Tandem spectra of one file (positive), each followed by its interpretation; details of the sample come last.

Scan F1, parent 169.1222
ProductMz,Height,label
79.0544,0.12,C6H7+ (loss of C4H10O2)
81.0700,1.00,C6H9+ (loss of C4H8O2)
85.0649,0.13,C5H9O+ (loss of C5H8O)
93.0699,0.16,C7H9+ (loss of C3H8O2)
95.0491,0.08,C6H7O+ (loss of C4H10O)
95.0855,0.56,C7H11+ (loss of C3H6O2)
107.0856,0.08,C8H11+ (loss of C2H6O2)
109.0648,0.99,C7H9O+ (loss of C3H8O)
109.1012,0.93,C8H13+ (loss of C2H4O2)
111.0441,0.13,C6H7O2+ (loss of C4H10)
123.0804,0.42,
123.1168,0.73,C9H15+ (loss of CH2O2)
127.0752,0.08,C7H11O2+ (loss of C3H6)
133.1012,0.08,C10H13+ (loss of 2 H2O)
137.0961,0.23,C9H13O+ (loss of CH4O)
141.0911,0.07,C8H13O2+ (loss of C2H4)
151.1118,0.11,C10H15O+ (loss of H2O)
169.1223,0.20,C10H17O2+ precursor
Identity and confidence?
Ion formula C10H17O2+; adduct and structure open. (p = 1.00). Retention time: 6.5 min.

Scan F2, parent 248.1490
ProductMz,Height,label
93.0699,0.11,C7H9+ (loss of C4H13NO5)
101.0597,0.05,C5H9O2+ (loss of C6H13NO3)
111.0440,0.02,
111.0804,0.10,C7H11O+ (loss of C4H11NO4)
121.0647,0.05,C8H9O+ (loss of C3H13NO4)
139.0753,0.86,C8H11O2+ (loss of C3H11NO3)
153.0910,0.04,C9H13O2+ (loss of C2H9NO3)
167.0702,1.00,C9H11O3+ (loss of C2H11NO2)
171.1015,0.09,C9H15O3+ (loss of C2H7NO2)
185.0809,0.05,C9H13O4+ (loss of C2H9NO)
199.0964,0.47,C10H15O4+ (loss of CH7NO)
231.1225,0.06,C11H19O5+ (loss of NH3)
Which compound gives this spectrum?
Ion formula C11H22NO5+; adduct and structure open. Class: Keto acids and derivatives. (p = 1.00). Retention time: 6.2 min.

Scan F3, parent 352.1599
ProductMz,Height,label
99.0440,0.02,
117.0545,0.04,
159.0652,1.00,C7H11O4+ (loss of C7H15NO5)
185.1169,0.03,
229.1224,0.02,
243.1380,0.03,
271.1323,0.05,
271.1682,0.03,
273.1841,0.02,
275.1119,0.32,C12H19O7+ (loss of C2H7NO2)
289.1427,0.07,
289.1785,0.02,
299.1271,0.04,
299.1633,0.05,
317.1372,0.12,
317.1740,0.12,
335.1474,0.15,
335.1845,0.18,
Best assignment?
Likely formula C14H22O9 ([M+NH4]+, ion C14H26NO9+). (p = 0.98). Retention time: 6.5 min.
Chance of each structure for C14H22O9 [M+NH4]+: [2-acetyloxy-3-(2,3-diacetyloxypropoxy)propyl] acetate, CC(=O)OCC(COCC(COC(C)=O)OC(C)=O)OC(C)=O: 0.17 | CC(=O)OCC(COC(C)=O)OC(COC(C)=O)COC(C)=O: 0.09 | CC(=O)OCC(COC(C)=O)OCC(COC(C)=O)OC(C)=O: 0.03 | not listed: 0.71

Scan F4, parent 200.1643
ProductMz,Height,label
79.0544,0.07,C6H7+ (loss of C5H15NO2)
81.0701,1.00,C6H9+ (loss of C5H13NO2)
85.0649,0.58,C5H9O+ (loss of C6H13NO)
91.0542,0.12,C7H7+ (loss of C4H15NO2)
95.0855,0.94,C7H11+ (loss of C4H11NO2)
97.0648,0.09,C6H9O+ (loss of C5H13NO)
99.0805,0.11,C6H11O+ (loss of C5H11NO)
105.0699,0.15,C8H9+ (loss of C3H13NO2)
107.0855,0.08,C8H11+ (loss of C3H11NO2)
119.0855,0.17,C9H11+ (loss of C2H11NO2)
121.1012,0.14,
123.1168,0.17,C9H15+ (loss of C2H7NO2)
128.9507,0.07,
137.1325,0.10,C10H17+ (loss of CH5NO2)
147.1169,0.69,C11H15+ (loss of 2 H2O + NH3)
165.1275,0.49,C11H17O+ (loss of H2O + NH3)
183.1380,0.26,C11H19O2+ (loss of NH3)
200.1646,0.14,C11H22NO2+ precursor
What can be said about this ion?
Ion formula C11H22NO2+; adduct and structure open. (p = 0.96). Retention time: 6.4 min.

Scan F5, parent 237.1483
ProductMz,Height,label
93.0699,0.20,C7H9+ (loss of C7H12O3)
107.0854,0.23,C8H11+ (loss of C6H10O3)
109.0648,0.22,C7H9O+ (loss of C7H12O2)
123.0804,0.21,
131.0854,0.20,C10H11+ (loss of C4H10O3)
133.1012,0.26,C10H13+ (loss of C4H8O3)
137.0960,0.22,C9H13O+ (loss of C5H8O2)
149.0961,0.22,C10H13O+ (loss of C4H8O2)
159.1167,0.39,C12H15+ (loss of C2H6O3)
161.0959,0.23,C11H13O+ (loss of C3H8O2)
177.0911,0.22,C11H13O2+ (loss of C3H8O)
177.1272,0.33,C12H17O+ (loss of C2H4O2)
179.1067,0.23,C11H15O2+ (loss of C3H6O)
191.1067,0.29,C12H15O2+ (loss of C2H6O)
201.1273,0.20,C14H17O+ (loss of 2 H2O)
219.1017,0.39,
219.1377,0.64,C14H19O2+ (loss of H2O)
237.1481,1.00,C14H21O3+ precursor
Identity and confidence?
Ion formula C14H21O3+; adduct and structure open. (p = 1.00). Retention time: 6.2 min.

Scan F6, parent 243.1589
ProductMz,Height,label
81.0700,0.24,C6H9+ (loss of C7H14O4)
95.0855,0.26,C7H11+ (loss of C6H12O4)
105.0699,0.23,C8H9+ (loss of C5H14O4)
107.0855,0.48,C8H11+ (loss of C5H12O4)
119.0855,0.28,C9H11+ (loss of C4H12O4)
121.1012,0.28,
123.0803,0.21,
123.1167,0.20,C9H15+ (loss of C4H8O4)
133.1012,0.20,C10H13+ (loss of C3H10O4)
139.0754,0.20,C8H11O2+ (loss of C5H12O2)
147.1168,0.24,C11H15+ (loss of C2H8O4)
161.1324,1.00,C12H17+ (loss of CH6O4)
165.0911,0.20,C10H13O2+ (loss of C3H10O2)
165.1273,0.20,C11H17O+ (loss of C2H6O3)
179.1430,0.37,C12H19O+ (loss of CH2O2 + H2O)
183.1380,0.18,C11H19O2+ (loss of C2H4O2)
207.1378,0.59,C13H19O2+ (loss of 2 H2O)
225.1484,0.70,C13H21O3+ (loss of H2O)
Identity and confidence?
Likely formula C13H22O4 ([M+H]+, ion C13H23O4+). (p = 0.88). Retention time: 6.4 min.

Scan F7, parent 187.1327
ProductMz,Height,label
81.0700,0.45,C6H9+ (loss of C4H10O3)
83.0856,0.21,C6H11+ (loss of C4H8O3)
85.0648,0.03,C5H9O+ (loss of C5H10O2)
91.0541,0.04,C7H7+ (loss of C3H12O3)
93.0698,0.15,C7H9+ (loss of C3H10O3)
95.0854,0.03,C7H11+ (loss of C3H8O3)
97.1011,0.04,C7H13+ (loss of C3H6O3)
105.0698,0.05,C8H9+ (loss of C2H10O3)
107.0854,0.04,C8H11+ (loss of C2H8O3)
109.1011,0.06,C8H13+ (loss of C2H6O3)
111.0803,0.07,
123.1166,1.00,C9H15+ (loss of CH2O2 + H2O)
133.1010,0.38,C10H13+ (loss of 3 H2O)
141.1272,0.05,C9H17O+ (loss of CH2O2)
151.1116,0.08,C10H15O+ (loss of 2 H2O)
169.1221,0.08,C10H17O2+ (loss of H2O)
187.1326,0.22,C10H19O3+ precursor
Best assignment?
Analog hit: 3-hydroxy-8-undecenoic acid | CCC=CCCCCC(O)CC(=O)O | [M+H]+ | delta -14.0157 | -CH2. Likely C10H18O3, observed as [M+H]+. The formula is firmer than the structure. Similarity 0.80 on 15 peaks. Retention time: 6.3 min.

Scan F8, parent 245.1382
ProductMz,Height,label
93.0698,0.04,C7H9+ (loss of C5H12O5)
95.0855,0.06,C7H11+ (loss of C5H10O5)
107.0854,0.11,C8H11+ (loss of C4H10O5)
109.1011,0.22,C8H13+ (loss of C4H8O5)
111.0440,0.05,C6H7O2+ (loss of C6H14O3)
121.1011,0.14,
127.1117,0.14,C8H15O+ (loss of C4H6O4)
131.0855,0.12,C10H11+ (loss of C2H10O5)
133.1011,0.04,
139.1116,0.11,C9H15O+ (loss of C3H6O4)
149.0960,0.31,C10H13O+ (loss of C2H8O4)
167.1066,1.00,C10H15O2+ (loss of C2H6O3)
177.0909,0.10,C11H13O2+ (loss of CH8O3)
181.1221,0.11,C11H17O2+ (loss of CH2O2 + H2O)
195.1015,0.28,C11H15O3+ (loss of CH6O2)
209.1166,0.05,C12H17O3+ (loss of 2 H2O)
213.1119,0.16,C11H17O4+ (loss of CH4O)
228.1313,0.04,
What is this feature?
Likely formula C12H20O5 ([M+H]+, ion C12H21O5+). (p = 0.98). Retention time: 6.2 min.

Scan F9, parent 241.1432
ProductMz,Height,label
81.0700,0.26,C6H9+ (loss of C7H12O4)
91.0542,0.31,C7H7+ (loss of C6H14O4)
97.0648,0.28,C6H9O+ (loss of C7H12O3)
107.0855,0.27,C8H11+ (loss of C5H10O4)
113.0597,0.27,C6H9O2+ (loss of C7H12O2)
123.0804,0.45,
127.0753,0.59,C7H11O2+ (loss of C6H10O2)
135.0803,0.26,C9H11O+ (loss of C4H10O3)
135.1167,0.30,C10H15+ (loss of C3H6O4)
153.1273,0.80,C10H17O+ (loss of C3H4O3)
159.1168,0.29,C12H15+ (loss of CH6O4)
163.1117,0.30,C11H15O+ (loss of C2H6O3)
177.1273,0.65,C12H17O+ (loss of CH2O2 + H2O)
181.1221,0.28,C11H17O2+ (loss of C2H4O2)
195.1384,0.24,C12H19O2+ (loss of CH2O2)
205.1223,1.00,C13H17O2+ (loss of 2 H2O)
223.1329,0.93,C13H19O3+ (loss of H2O)
241.1430,0.52,C13H21O4+ precursor
Annotation?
Ion formula C13H21O4+; adduct and structure open. (p = 1.00). Retention time: 6.2 min.

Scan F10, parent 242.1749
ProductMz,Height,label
81.0700,0.15,C6H9+ (loss of C7H15NO3)
95.0855,0.25,C7H11+ (loss of C6H13NO3)
105.0698,0.13,C8H9+ (loss of C5H15NO3)
119.0855,0.17,C9H11+ (loss of C4H13NO3)
121.1011,0.11,
123.0803,0.14,
133.1011,0.18,C10H13+ (loss of C3H11NO3)
135.1166,0.10,C10H15+ (loss of C3H9NO3)
137.1325,0.13,C10H17+ (loss of C3H7NO3)
147.1168,0.11,C11H15+ (loss of C2H9NO3)
161.1324,1.00,C12H17+ (loss of CH7NO3)
171.1168,0.21,C13H15+ (loss of H9NO3)
179.1430,0.65,C12H19O+ (loss of CH5NO2)
189.1273,0.41,C13H17O+ (loss of 2 H2O + NH3)
207.1379,0.44,C13H19O2+ (loss of H2O + NH3)
224.1642,0.09,C13H22NO2+ (loss of H2O)
225.1484,0.44,C13H21O3+ (loss of NH3)
242.1740,0.43,C13H24NO3+ precursor
What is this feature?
Ion formula C13H24NO3+; adduct and structure open. (p = 0.99). Retention time: 6.4 min.

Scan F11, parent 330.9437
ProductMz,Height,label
81.0702,0.02,
95.0855,0.02,
107.0854,0.02,
109.0649,0.02,
113.0599,0.02,
121.1010,0.02,
123.0805,0.03,
171.1167,0.02,
220.9834,0.22,C10H8BrN+•
278.1465,0.03,
285.1491,0.04,
287.9013,0.04,C9H8Br2N+ (loss of C2H5N)
296.1573,0.04,
299.9017,1.00,C10H8Br2N+ (loss of CH5N)
313.1451,0.04,
313.1764,0.03,
314.1686,0.02,
330.9442,0.09,C11H13Br2N2+ precursor
What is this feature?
Likely formula C11H12Br2N2 ([M+H]+, ion C11H13Br2N2+). Class: Indoles and derivatives. (p = 0.98). Retention time: 6.3 min.

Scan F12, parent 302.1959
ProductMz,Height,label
81.0700,0.16,C6H9+
111.0440,0.08,C6H7O2+ (loss of C9H21NO3)
121.0647,0.05,
123.0803,0.16,
139.0752,0.08,C8H11O2+ (loss of C7H17NO3)
151.0752,0.05,C9H11O2+ (loss of C6H17NO3)
161.0960,0.05,C11H13O+ (loss of C4H15NO4)
161.1324,0.07,
185.1323,0.07,
203.1430,0.15,C14H19O+ (loss of CH9NO4)
207.1378,0.14,C13H19O2+ (loss of C2H9NO3)
209.1170,0.07,
213.1274,0.05,C15H17O+ (loss of H11NO4)
221.1535,0.62,C14H21O2+ (loss of CH7NO3)
231.1378,0.22,C15H19O2+ (loss of H9NO3)
249.1484,1.00,C15H21O3+ (loss of 2 H2O + NH3)
267.1589,0.57,C15H23O4+ (loss of H2O + NH3)
285.1694,0.05,C15H25O5+ (loss of NH3)
Identity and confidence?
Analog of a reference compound (NC(CCCCCC(=O)O)CCCCC(=O)O); mass difference +56.0262, +C3H4O. Likely C15H27NO5, observed as [M+H]+. Treat the relationship as a lead only. Retention time: 6.5 min.

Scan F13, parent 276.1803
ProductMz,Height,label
97.0648,0.05,C6H9O+ (loss of C7H17NO4)
109.1012,0.04,
113.0596,0.04,C6H9O2+ (loss of C7H17NO3)
125.0596,0.04,
135.1167,0.03,
145.1010,0.03,
153.1273,0.16,C10H17O+ (loss of C3H9NO4)
159.1168,0.04,C12H15+ (loss of CH11NO5)
163.1116,0.05,C11H15O+ (loss of C2H11NO4)
169.1011,0.03,
177.1273,0.12,C12H17O+ (loss of CH9NO4)
181.1222,0.07,C11H17O2+ (loss of C2H9NO3)
187.1115,0.05,C13H15O+ (loss of H11NO4)
195.1380,0.08,C12H19O2+ (loss of CH7NO3)
205.1222,0.27,C13H17O2+ (loss of H9NO3)
213.1485,0.07,C12H21O3+ (loss of CH5NO2)
223.1328,0.39,C13H19O3+ (loss of 2 H2O + NH3)
241.1433,1.00,C13H21O4+ (loss of H2O + NH3)
What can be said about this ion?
Likely formula C13H22O5 ([M+NH4]+, ion C13H26NO5+). (p = 1.00). Retention time: 6.2 min.

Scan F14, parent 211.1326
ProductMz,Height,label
81.0700,0.22,C6H9+ (loss of C6H10O3)
91.0542,0.19,C7H7+ (loss of C5H12O3)
97.0648,0.15,C6H9O+ (loss of C6H10O2)
105.0699,0.17,C8H9+ (loss of C4H10O3)
107.0855,0.13,C8H11+ (loss of C4H8O3)
109.0648,0.16,C7H9O+ (loss of C5H10O2)
113.0597,0.30,C6H9O2+ (loss of C6H10O)
119.0855,0.29,C9H11+ (loss of C3H8O3)
123.1167,0.14,C9H15+ (loss of C3H4O3)
133.1011,0.22,C10H13+ (loss of C2H6O3)
135.0803,0.14,C9H11O+ (loss of C3H8O2)
147.1168,1.00,C11H15+ (loss of CH2O2 + H2O)
151.1117,0.44,C10H15O+ (loss of C2H4O2)
157.1012,0.41,C12H13+ (loss of 3 H2O)
165.1273,0.25,C11H17O+ (loss of CH2O2)
175.1116,0.65,C12H15O+ (loss of 2 H2O)
193.1222,0.44,C12H17O2+ (loss of H2O)
211.1327,0.11,C12H19O3+ precursor
Best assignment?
Ion formula C12H19O3+; adduct and structure open. (p = 1.00). Retention time: 6.3 min.

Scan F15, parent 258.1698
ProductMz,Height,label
95.0854,0.02,
119.0854,0.02,
121.1011,0.02,
123.0804,0.05,
127.0753,0.03,
133.1011,0.03,
135.1168,0.05,C10H15+ (loss of C3H9NO4)
145.1011,0.06,C11H13+ (loss of C2H11NO4)
159.1168,0.07,C12H15+ (loss of CH9NO4)
163.1116,0.04,
169.1011,0.04,
177.1273,0.16,C12H17O+ (loss of CH7NO3)
183.1016,0.03,
187.1116,0.14,C13H15O+ (loss of H9NO3)
195.1378,0.21,C12H19O2+ (loss of CH5NO2)
205.1222,0.61,C13H17O2+ (loss of 2 H2O + NH3)
223.1328,1.00,C13H19O3+ (loss of H2O + NH3)
241.1433,0.67,C13H21O4+ (loss of NH3)
Identity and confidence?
Likely formula C13H20O4 ([M+NH4]+, ion C13H24NO4+). (p = 0.98). Retention time: 6.3 min.

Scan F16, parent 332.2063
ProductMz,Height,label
111.0804,0.05,C7H11O+
119.0854,0.04,C9H11+
121.0646,0.04,C8H9O+
139.0753,0.04,C8H11O2+ (loss of C8H19NO4)
149.0962,0.04,C10H13O+ (loss of C6H17NO5)
163.0752,0.17,C10H11O2+ (loss of C6H19NO4)
167.1066,0.06,C10H15O2+ (loss of C6H15NO4)
175.0965,0.07,C8H15O4+ (loss of C8H15NO2)
187.1481,0.05,C14H19+ (loss of C2H11NO6)
197.1326,0.05,C15H17+ (loss of CH13NO6)
215.1430,0.38,C15H19O+ (loss of CH11NO5)
233.1535,0.53,C15H21O2+ (loss of CH9NO4)
243.1378,0.12,C16H19O2+ (loss of H11NO4)
251.1641,0.28,C15H23O3+ (loss of CH7NO3)
261.1484,0.70,C16H21O3+ (loss of H9NO3)
279.1589,1.00,C16H23O4+ (loss of 2 H2O + NH3)
297.1696,0.19,C16H25O5+ (loss of H2O + NH3)
301.8995,0.07,
What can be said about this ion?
Likely formula C16H26O6 ([M+NH4]+, ion C16H30NO6+). (p = 0.99). Retention time: 6.3 min.

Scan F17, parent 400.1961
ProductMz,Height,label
204.1746,1.00,C14H22N+ (loss of C5H8O8)
259.1325,0.16,C16H19O3+ (loss of C3H11NO5)
273.1483,0.17,C17H21O3+ (loss of C2H9NO5)
291.1586,0.16,C17H23O4+ (loss of C2H7NO4)
301.1429,0.33,C18H21O4+ (loss of CH9NO4)
301.1794,0.13,
305.1380,0.21,C17H21O5+ (loss of C2H9NO3)
319.1537,0.47,C18H23O5+ (loss of CH7NO3)
319.1902,0.15,
329.1380,0.20,C19H21O5+ (loss of H9NO3)
329.1746,0.16,
337.1643,0.28,C18H25O6+ (loss of CH5NO2)
347.1483,0.46,C19H23O6+ (loss of 2 H2O + NH3)
347.1855,0.23,
351.1437,0.13,C18H23O7+ (loss of CH7NO)
365.1589,0.84,C19H25O7+ (loss of H2O + NH3)
365.1964,0.17,
383.1692,0.36,C19H27O8+ (loss of NH3)
Best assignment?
Ion formula C19H30NO8+; adduct and structure open. (p = 1.00). Retention time: 6.2 min.

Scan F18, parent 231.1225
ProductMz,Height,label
81.0700,0.03,
83.0856,0.02,
93.0699,0.18,C7H9+ (loss of C4H10O5)
95.0855,0.03,
101.0598,0.03,
111.0440,0.10,C6H7O2+ (loss of C5H12O3)
111.0804,0.14,C7H11O+ (loss of C4H8O4)
121.0647,0.09,C8H9O+ (loss of C3H10O4)
129.0546,0.05,C6H9O3+ (loss of C5H10O2)
139.0753,1.00,C8H11O2+ (loss of C3H8O3)
153.0909,0.05,C9H13O2+ (loss of C2H6O3)
157.0497,0.04,C7H9O4+ (loss of C4H10O)
157.0860,0.02,
167.0702,0.74,C9H11O3+ (loss of C2H8O2)
171.0440,0.13,
171.1015,0.07,C9H15O3+ (loss of C2H4O2)
185.0807,0.04,C9H13O4+ (loss of C2H6O)
199.0964,0.08,C10H15O4+ (loss of CH4O)
What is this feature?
Likely formula C11H18O5 ([M+H]+, ion C11H19O5+). (p = 0.97). Retention time: 6.2 min.
Chance of each structure for C11H18O5 [M+H]+: dimethyl 4-oxononanedioate, COC(=O)CCCCC(=O)CCC(=O)OC: 0.18 | not listed: 0.82

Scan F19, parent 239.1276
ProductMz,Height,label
85.0285,0.80,C4H5O2+ (loss of C9H14O2)
95.0855,0.44,C7H11+ (loss of C6H8O4)
97.0648,0.33,C6H9O+ (loss of C7H10O3)
107.0855,0.45,C8H11+ (loss of C5H8O4)
123.0804,0.24,
125.0961,1.00,C8H13O+ (loss of C5H6O3)
137.0961,0.91,C9H13O+ (loss of C4H6O3)
139.0753,0.37,C8H11O2+ (loss of C5H8O2)
153.0910,0.23,C9H13O2+ (loss of C4H6O2)
155.1066,0.22,C9H15O2+ (loss of C4H4O2)
161.0961,0.42,C11H13O+ (loss of C2H6O3)
163.0753,0.41,C10H11O2+ (loss of C3H8O2)
179.1066,0.72,C11H15O2+ (loss of C2H4O2)
193.1223,0.23,C12H17O2+ (loss of CH2O2)
197.1171,0.32,C11H17O3+ (loss of C2H2O)
203.1065,0.34,C13H15O2+ (loss of 2 H2O)
221.1172,0.87,C13H17O3+ (loss of H2O)
239.1277,0.85,C13H19O4+ precursor
Best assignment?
Likely formula C13H18O4 ([M+H]+, ion C13H19O4+). (p = 0.96). Retention time: 6.3 min.

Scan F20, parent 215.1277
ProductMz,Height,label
93.0698,0.05,C7H9+ (loss of C4H10O4)
95.0854,0.10,C7H11+ (loss of C4H8O4)
105.0698,0.03,
109.1011,0.16,C8H13+ (loss of C3H6O4)
119.0855,0.15,C9H11+ (loss of C2H8O4)
123.0803,0.27,
137.0960,0.70,C9H13O+ (loss of C2H6O3)
147.0803,0.07,C10H11O+ (loss of CH8O3)
155.1065,0.24,C9H15O2+ (loss of C2H4O2)
165.0909,1.00,C10H13O2+ (loss of CH6O2)
169.1221,0.14,C10H17O2+ (loss of CH2O2)
179.1067,0.02,
183.1014,0.14,C10H15O3+ (loss of CH4O)
197.1170,0.29,C11H17O3+ (loss of H2O)
Which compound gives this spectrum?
Ion formula C11H19O4+; adduct and structure open. (p = 1.00). Retention time: 6.5 min.

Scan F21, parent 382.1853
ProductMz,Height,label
215.1275,1.00,C11H19O4+ (loss of C8H9NO3)
255.1383,0.11,C17H19O2+ (loss of C2H9NO5)
257.1533,0.08,C17H21O2+ (loss of C2H7NO5)
273.1479,0.12,C17H21O3+ (loss of C2H7NO4)
283.1324,0.15,C18H19O3+ (loss of CH9NO4)
283.1685,0.13,
287.1276,0.11,C17H19O4+ (loss of C2H9NO3)
301.1428,0.30,C18H21O4+ (loss of CH7NO3)
301.1793,0.15,
305.1376,0.12,C17H21O5+ (loss of C2H7NO2)
319.1536,0.30,C18H23O5+ (loss of CH5NO2)
329.1377,0.29,C19H21O5+ (loss of 2 H2O + NH3)
329.1746,0.23,
347.1479,0.56,C19H23O6+ (loss of H2O + NH3)
347.1868,0.24,
365.1587,0.55,C19H25O7+ (loss of NH3)
365.1967,0.14,
382.1848,0.11,C19H28NO7+ precursor
Identity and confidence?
Likely formula C19H24O7 ([M+NH4]+, ion C19H28NO7+). (p = 0.98). Retention time: 6.2 min.

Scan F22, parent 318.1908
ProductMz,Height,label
95.0855,0.21,C7H11+
97.0648,1.00,C6H9O+
99.0440,0.23,C5H7O2+
101.0597,0.68,C5H9O2+
109.1012,0.11,C8H13+
113.0960,0.11,C7H13O+
115.0753,0.65,C6H11O2+
123.0804,0.26,
137.0961,0.24,C9H13O+ (loss of C6H15NO5)
143.0702,0.09,C7H11O3+ (loss of C8H17NO3)
155.1066,0.27,C9H15O2+ (loss of C6H13NO4)
165.0910,0.13,C10H13O2+ (loss of C5H15NO4)
179.1066,0.09,
183.1016,0.09,C10H15O3+ (loss of C5H13NO3)
205.1223,0.10,C13H17O2+ (loss of C2H11NO4)
233.1171,0.18,C14H17O3+ (loss of CH11NO3)
265.1435,0.13,C15H21O4+ (loss of 2 H2O + NH3)
301.1647,0.15,C15H25O6+ (loss of NH3)
What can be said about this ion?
Ion formula C15H28NO6+; adduct and structure open. (p = 0.98). Retention time: 6.4 min.

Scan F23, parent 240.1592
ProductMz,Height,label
83.0492,0.08,C5H7O+ (loss of C8H15NO2)
93.0699,0.07,C7H9+ (loss of C6H13NO3)
95.0855,0.07,C7H11+ (loss of C6H11NO3)
111.0804,0.13,C7H11O+ (loss of C6H11NO2)
113.0596,0.06,C6H9O2+ (loss of C7H13NO)
121.0647,0.06,C8H9O+ (loss of C5H13NO2)
123.0804,0.11,
139.0753,0.17,C8H11O2+ (loss of C5H11NO)
149.0597,0.14,
159.1167,0.05,C12H15+ (loss of CH7NO3)
163.1115,0.04,C11H15O+ (loss of C2H7NO2)
167.0704,0.08,C9H11O3+ (loss of C4H11N)
177.1273,0.13,C12H17O+ (loss of CH5NO2)
181.1223,0.09,C11H17O2+ (loss of C2H5NO)
205.1223,0.32,C13H17O2+ (loss of H2O + NH3)
222.1480,0.05,C13H20NO2+ (loss of H2O)
223.1328,1.00,C13H19O3+ (loss of NH3)
240.1587,0.33,C13H22NO3+ precursor
What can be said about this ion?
Ion formula C13H22NO3+; adduct and structure open. (p = 1.00). Retention time: 6.4 min.

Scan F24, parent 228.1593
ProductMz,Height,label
85.0649,0.14,C5H9O+ (loss of C7H13NO2)
107.0855,0.10,C8H11+ (loss of C4H11NO3)
109.0648,0.35,C7H9O+ (loss of C5H13NO2)
109.1012,0.06,C8H13+ (loss of C4H9NO3)
113.0597,0.91,C6H9O2+ (loss of C6H13NO)
119.0856,0.09,C9H11+ (loss of C3H11NO3)
121.1011,0.05,
123.0804,0.09,
123.1168,0.09,C9H15+ (loss of C3H7NO3)
133.1011,0.06,C10H13+ (loss of C2H9NO3)
135.0804,0.69,C9H11O+ (loss of C3H11NO2)
147.1168,0.41,C11H15+ (loss of CH7NO3)
151.1117,0.71,C10H15O+ (loss of C2H7NO2)
157.1011,0.04,
165.1273,0.12,C11H17O+ (loss of CH5NO2)
175.1117,0.35,C12H15O+ (loss of 2 H2O + NH3)
193.1223,1.00,C12H17O2+ (loss of H2O + NH3)
211.1328,0.67,C12H19O3+ (loss of NH3)
Annotation?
Ion formula C12H22NO3+; adduct and structure open. (p = 1.00). Retention time: 6.4 min.

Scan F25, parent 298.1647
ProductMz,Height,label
121.0647,0.03,
135.0803,0.05,C9H11O+ (loss of C6H13NO4)
151.0753,0.11,C9H11O2+ (loss of C6H13NO3)
179.0702,0.02,
189.1273,0.04,
193.1222,0.02,
217.1223,0.28,C14H17O2+ (loss of CH7NO3)
235.1327,0.16,C14H19O3+ (loss of CH5NO2)
263.1276,0.50,C15H19O4+ (loss of H2O + NH3)
281.1382,1.00,C15H21O5+ (loss of NH3)
What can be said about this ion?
Likely formula C15H20O5 ([M+NH4]+, ion C15H24NO5+). (p = 1.00). Retention time: 6.3 min.

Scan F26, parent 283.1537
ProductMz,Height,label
95.0492,0.17,C6H7O+ (loss of C9H16O4)
107.0855,0.12,C8H11+ (loss of C7H12O5)
109.0648,0.15,C7H9O+ (loss of C8H14O4)
123.0804,0.27,
139.0754,0.18,C8H11O2+ (loss of C7H12O3)
159.1169,0.17,C12H15+ (loss of C3H8O5)
163.1117,0.15,C11H15O+ (loss of C4H8O4)
177.1274,0.18,C12H17O+ (loss of C3H6O4)
187.1120,0.12,C13H15O+ (loss of C2H8O4)
201.1273,0.17,C14H17O+ (loss of CH6O4)
205.1223,0.32,C13H17O2+ (loss of C2H6O3)
219.1379,0.32,C14H19O2+ (loss of CH2O2 + H2O)
223.1326,0.39,C13H19O3+ (loss of C2H4O2)
229.1222,0.13,C15H17O2+ (loss of 3 H2O)
237.1483,0.28,C14H21O3+ (loss of CH2O2)
247.1328,1.00,C15H19O3+ (loss of 2 H2O)
265.1433,0.62,C15H21O4+ (loss of H2O)
283.1540,0.16,C15H23O5+ precursor
Identity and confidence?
Likely formula C15H22O5 ([M+H]+, ion C15H23O5+). (p = 0.80). Retention time: 6.2 min.

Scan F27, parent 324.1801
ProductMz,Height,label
101.0597,1.00,C5H9O2+
135.0804,0.08,C9H11O+ (loss of C8H15NO4)
175.0752,0.06,C11H11O2+ (loss of C6H15NO3)
187.1115,0.06,C13H15O+ (loss of C4H11NO4)
205.1221,0.06,C13H17O2+ (loss of C4H9NO3)
215.1069,0.06,C14H15O2+ (loss of C3H11NO3)
229.1225,0.06,C15H17O2+ (loss of C2H9NO3)
243.1380,0.07,C16H19O2+ (loss of CH7NO3)
247.1694,0.05,C16H23O2+ (loss of CH3NO3)
261.1487,0.08,C16H21O3+ (loss of CH5NO2)
271.1330,0.06,C17H19O3+ (loss of 2 H2O + NH3)
289.1076,0.06,
289.1437,0.17,C17H21O4+ (loss of H2O + NH3)
289.1797,0.27,
306.1722,0.09,
307.1179,0.07,
307.1540,0.20,C17H23O5+ (loss of NH3)
324.1844,0.11,C17H26NO5+ precursor
Which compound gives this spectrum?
Ion formula C17H26NO5+; adduct and structure open. (p = 1.00). Retention time: 6.3 min.

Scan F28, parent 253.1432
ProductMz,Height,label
109.0648,0.34,C7H9O+ (loss of C7H12O3)
111.0441,0.31,C6H7O2+ (loss of C8H14O2)
113.0597,0.30,C6H9O2+ (loss of C8H12O2)
119.0856,0.25,C9H11+ (loss of C5H10O4)
123.0804,0.24,
133.1012,0.23,C10H13+ (loss of C4H8O4)
147.1169,0.26,C11H15+ (loss of C3H6O4)
149.0961,0.25,C10H13O+ (loss of C4H8O3)
151.0754,0.23,C9H11O2+ (loss of C5H10O2)
171.1167,0.24,C13H15+ (loss of CH6O4)
175.1117,0.43,C12H15O+ (loss of C2H6O3)
177.0910,0.24,C11H13O2+ (loss of C3H8O2)
189.1274,0.60,C13H17O+ (loss of CH2O2 + H2O)
193.1223,0.48,C12H17O2+ (loss of C2H4O2)
207.1380,0.75,C13H19O2+ (loss of CH2O2)
217.1225,0.63,C14H17O2+ (loss of 2 H2O)
235.1327,1.00,C14H19O3+ (loss of H2O)
253.1428,0.87,C14H21O4+ precursor
What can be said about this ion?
Ion formula C14H21O4+; adduct and structure open. (p = 1.00). Retention time: 6.4 min.

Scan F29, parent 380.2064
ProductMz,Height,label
83.0493,0.10,C5H7O+
205.1222,0.17,C13H17O2+ (loss of C7H13NO4)
247.1327,0.16,C15H19O3+ (loss of C5H11NO3)
257.1535,0.11,C17H21O2+ (loss of C3H9NO4)
271.1680,0.12,
281.1531,0.14,C19H21O2+ (loss of CH9NO4)
285.1483,0.14,C18H21O3+ (loss of C2H9NO3)
299.1273,0.10,C18H19O4+ (loss of C2H11NO2)
299.1631,0.33,
303.1589,0.18,C18H23O4+ (loss of C2H7NO2)
317.1378,0.21,C18H21O5+ (loss of C2H9NO)
317.1747,0.28,C19H25O4+ (loss of CH5NO2)
327.1585,0.59,C20H23O4+ (loss of 2 H2O + NH3)
345.1320,0.26,
345.1696,1.00,C20H25O5+ (loss of H2O + NH3)
363.1422,0.39,
363.1804,0.73,C20H27O6+ (loss of NH3)
380.2079,0.20,C20H30NO6+ precursor
What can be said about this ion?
Likely formula C20H26O6 ([M+NH4]+, ion C20H30NO6+). (p = 0.98). Retention time: 6.5 min.

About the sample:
Source given for the study: environmental samples
Acquired on: Q Exactive
Study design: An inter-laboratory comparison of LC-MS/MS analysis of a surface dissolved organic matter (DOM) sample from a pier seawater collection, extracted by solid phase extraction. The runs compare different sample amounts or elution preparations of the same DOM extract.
Extract: solid phase extraction (PPL)
Material: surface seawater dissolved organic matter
Setting: pier surface seawater
Dataset: DOM Inter-Lab LC-MS/MS study - SIO DOM sample
Tags: DOM, LC-MS/MS, Inter-Lab comparison
MassIVE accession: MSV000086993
